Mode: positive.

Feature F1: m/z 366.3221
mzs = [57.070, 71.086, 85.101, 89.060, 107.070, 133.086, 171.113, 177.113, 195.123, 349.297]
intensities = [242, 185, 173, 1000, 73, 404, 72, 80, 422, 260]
label = ["C4H9+", "C5H11+", "C6H13+", "", "C4H11O3+", "", "", "", "C8H19O5+ loss of C11H25N", "C19H41O5+ loss of NH3"]
Call: Ion C19H44NO5+, likely [M+NH4]+ of C19H40O5; structure open. (p = 0.96). Observed at 4.7 min.
Structure candidates for C19H40O5 [M+NH4]+, most likely first: 2-[2-[2-(2-undecoxyethoxy)ethoxy]ethoxy]ethanol, CCCCCCCCCCCOCCOCCOCCOCCO (0.49); other (0.51)

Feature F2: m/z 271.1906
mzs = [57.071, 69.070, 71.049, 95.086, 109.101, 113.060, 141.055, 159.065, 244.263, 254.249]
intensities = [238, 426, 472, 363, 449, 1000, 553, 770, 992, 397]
label = ["C4H9+", "C5H9+", "C4H7O+", "C7H11+ loss of C8H16O4", "C8H13+ loss of C7H14O4", "C6H9O2+ loss of C9H18O2", "C7H9O3+ loss of C8H18O", "C7H11O4+ loss of C8H16", "", ""]
Call: Ion C15H27O4+, likely [M+H]+ of C15H26O4; structure open. (p = 0.91). Observed at 4.7 min.

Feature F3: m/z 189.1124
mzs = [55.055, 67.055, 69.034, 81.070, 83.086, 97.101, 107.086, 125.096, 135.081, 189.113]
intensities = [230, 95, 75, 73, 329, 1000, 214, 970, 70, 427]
label = ["C4H7+ loss of C5H10O4", "C5H7+ loss of C4H10O4", "C4H5O+ loss of C5H12O3", "C6H9+ loss of C3H8O4", "C6H11+ loss of C3H6O4", "C7H13+ loss of C2H4O4", "C8H11+ loss of CH6O4", "C8H13O+ loss of CH2O2 + H2O", "C9H11O+ loss of 3 H2O", "C9H17O4+ precursor"]
Call: Neutral formula C9H16O4 ([M+H]+); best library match Azelaic acid, SMILES O=C(O)CCCCCCCC(=O)O. Lipid shorthand: FA 9:1;O2. Observed at 4.7 min.

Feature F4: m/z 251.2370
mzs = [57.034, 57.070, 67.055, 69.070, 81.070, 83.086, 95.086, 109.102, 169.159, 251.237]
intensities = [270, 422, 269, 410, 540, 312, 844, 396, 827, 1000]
label = ["C3H5O+ loss of C14H26", "C4H9+ loss of C13H22O", "C5H7+ loss of C12H24O", "C5H9+ loss of C12H22O", "C6H9+ loss of C11H22O", "C6H11+ loss of C11H20O", "C7H11+ loss of C10H20O", "C8H13+ loss of C9H18O", "C11H21O+ loss of C6H10", "C17H31O+ precursor"]
Call: Ion formula C17H31O+; adduct and structure open. (p = 1.00). Observed at 4.7 min.

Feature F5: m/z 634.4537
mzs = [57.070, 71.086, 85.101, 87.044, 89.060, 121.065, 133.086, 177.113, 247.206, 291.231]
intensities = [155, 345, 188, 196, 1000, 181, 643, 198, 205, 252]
label = ["C4H9+ (*CCCC)", "C5H11+ (*CCCCC)", "C6H13+ (*CCCCCC)", "C4H7O2+", "C4H9O2+ (*CCOCCO)", "C8H9O+", "C6H13O3+ (*CCOCCOCCO)", "C8H17O4+ (*CCOCCOCCOCCO)", "C17H27O+ (*CCOc1ccc(CCCCCCCCC)cc1)", "C19H31O2+ (*CCOCCOc1ccc(CCCCCCCCC)cc1)"]
Call: Level 2: Nonoxynol-9 | C33H60O10 | [M+NH4]+ | C(CO)OCCOCCOCCOCCOCCOCCOCCOCCOc1ccc(CCCCCCCCC)cc1. Observed at 4.7 min.

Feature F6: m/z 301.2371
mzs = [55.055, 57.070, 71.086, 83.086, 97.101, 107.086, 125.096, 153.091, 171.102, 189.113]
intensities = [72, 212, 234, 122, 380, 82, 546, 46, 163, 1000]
label = ["C4H7+", "C4H9+", "C5H11+", "C6H11+", "C7H13+", "C8H11+ loss of C9H22O4", "C8H13O+ loss of C9H20O3", "C9H13O2+ loss of C8H20O2", "C9H15O3+ loss of C8H18O", "C9H17O4+ loss of C8H16"]
Call: Ion C17H33O4+, likely [M+H]+ of C17H32O4; structure open. (p = 0.98). Observed at 4.8 min.
Structure candidates for C17H32O4 [M+H]+, most likely first: Dibutyl nonanedioate, CCCCOC(=O)CCCCCCCC(=O)OCCCC (0.09); bis(2-methylpropyl) nonanedioate, CC(C)COC(=O)CCCCCCCC(=O)OCC(C)C (0.04); other (0.87)

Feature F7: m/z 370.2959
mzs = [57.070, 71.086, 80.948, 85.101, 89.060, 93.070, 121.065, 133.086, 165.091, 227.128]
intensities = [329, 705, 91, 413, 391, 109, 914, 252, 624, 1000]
label = ["C4H9+", "C5H11+", "", "C6H13+", "", "C7H9+", "C8H9O+", "", "C10H13O2+", "C12H19O4+ loss of C9H21N"]
Call: Ion C21H40NO4+, likely [M+NH4]+ of C21H36O4; structure open. (p = 0.97). Observed at 4.8 min.
Structure candidates for C21H36O4 [M+NH4]+, most likely first: CCCCCCC(C)(C)c1ccc(OCCOCCOCCO)cc1 (0.30); other (0.70)

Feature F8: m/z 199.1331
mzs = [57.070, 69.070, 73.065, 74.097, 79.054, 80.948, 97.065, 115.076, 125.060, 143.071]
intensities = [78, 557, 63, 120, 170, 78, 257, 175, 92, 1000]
label = ["C4H9+ loss of C7H10O3", "C5H9+ loss of C6H10O3", "C4H9O+ loss of C7H10O2", "", "C6H7+ loss of C5H12O3", "", "C6H9O+ loss of C5H10O2", "C6H11O2+ loss of C5H8O", "C7H9O2+ loss of C4H10O", "C7H11O3+ loss of C4H8"]
Call: Ion formula C11H19O3+; adduct and structure open. (p = 1.00). Observed at 4.8 min.

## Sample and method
Source given for the study: environmental samples
MS platform: Q Exactive
Preparation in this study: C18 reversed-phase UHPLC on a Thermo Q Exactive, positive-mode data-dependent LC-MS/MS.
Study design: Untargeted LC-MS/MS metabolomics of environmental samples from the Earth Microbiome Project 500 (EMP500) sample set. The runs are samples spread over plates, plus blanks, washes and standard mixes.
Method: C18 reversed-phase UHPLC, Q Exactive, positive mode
Project: EMP 500 Metabolomics
Accession: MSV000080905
